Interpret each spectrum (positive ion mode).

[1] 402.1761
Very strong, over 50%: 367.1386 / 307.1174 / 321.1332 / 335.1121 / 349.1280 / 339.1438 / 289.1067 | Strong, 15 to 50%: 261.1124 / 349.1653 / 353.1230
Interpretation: C18H28NO9+; most likely C18H24O9 as [M+NH4]+. No structure assigned. RT 325 s.
Peak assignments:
- 367.1386 C18H23O8+ loss of H2O + NH3
- 353.1230 C17H21O8+ loss of CH7NO
- 349.1280 C18H21O7+ loss of 2 H2O + NH3
- 339.1438 C17H23O7+ loss of CH5NO2
- 335.1121 C17H19O7+ loss of CH9NO2
- 321.1332 C17H21O6+ loss of CH7NO3
- 307.1174 C16H19O6+ loss of C2H9NO3
- 289.1067 C16H17O5+
- 261.1124 C15H17O4+

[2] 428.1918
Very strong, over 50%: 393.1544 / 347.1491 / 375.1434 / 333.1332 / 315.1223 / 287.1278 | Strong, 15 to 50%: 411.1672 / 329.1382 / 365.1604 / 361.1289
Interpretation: Ion formula C20H30NO9+; adduct and structure open. RT 325 s.
Peak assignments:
- 393.1544 C20H25O8+ loss of H2O + NH3
- 375.1434 C20H23O7+ loss of 2 H2O + NH3
- 365.1604 C19H25O7+ loss of CH5NO2
- 361.1289 C19H21O7+ loss of CH9NO2
- 347.1491 C19H23O6+ loss of CH7NO3
- 333.1332 C18H21O6+ loss of C2H9NO3
- 329.1382 C19H21O5+ loss of CH9NO4
- 315.1223 C18H19O5+
- 287.1278 C17H19O4+

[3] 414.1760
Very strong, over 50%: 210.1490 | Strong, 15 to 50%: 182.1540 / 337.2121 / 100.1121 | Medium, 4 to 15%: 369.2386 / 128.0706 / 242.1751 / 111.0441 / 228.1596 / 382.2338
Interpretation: Ion formula C19H28NO9+; adduct and structure open. RT 326 s.
Peak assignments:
- 242.1751 C13H24NO3+
- 228.1596 C12H22NO3+
- 210.1490 C12H20NO2+
- 182.1540 C11H20NO+
- 111.0441 C6H7O2+

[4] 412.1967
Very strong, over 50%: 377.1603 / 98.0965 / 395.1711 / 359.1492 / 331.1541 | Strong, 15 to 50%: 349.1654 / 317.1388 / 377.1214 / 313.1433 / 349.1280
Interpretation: Ion formula C20H30NO8+; adduct and structure open. RT 328 s.
Peak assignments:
- 395.1711 C20H27O8+ loss of NH3
- 377.1603 C20H25O7+ loss of H2O + NH3
- 359.1492 C20H23O6+ loss of 2 H2O + NH3
- 349.1654 C19H25O6+ loss of CH5NO2
- 349.1280 C18H21O7+ loss of C2H9NO
- 331.1541 C19H23O5+ loss of CH7NO3
- 317.1388 C18H21O5+ loss of C2H9NO3
- 313.1433 C19H21O4+ loss of CH9NO4

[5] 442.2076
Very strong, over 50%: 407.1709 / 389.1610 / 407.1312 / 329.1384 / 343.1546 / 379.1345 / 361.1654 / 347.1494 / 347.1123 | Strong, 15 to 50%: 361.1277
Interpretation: C21H32NO9+; most likely C21H28O9 as [M+NH4]+. No structure assigned. RT 329 s.
Peak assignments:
- 407.1709 C21H27O8+ loss of H2O + NH3
- 389.1610 C21H25O7+ loss of 2 H2O + NH3
- 361.1654 C20H25O6+ loss of CH7NO3
- 361.1277 C19H21O7+ loss of C2H11NO2
- 347.1494 C19H23O6+ loss of C2H9NO3
- 347.1123 C18H19O7+ loss of C3H13NO2
- 343.1546 C20H23O5+ loss of CH9NO4
- 329.1384 C19H21O5+

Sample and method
Source given for the study: environmental samples
Acquired on: Q Exactive
Method: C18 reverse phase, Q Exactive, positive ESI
Extract: solid phase extraction (PPL), methanol
Material: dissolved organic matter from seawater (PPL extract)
Title: Lab ETNP 2017 and 2018
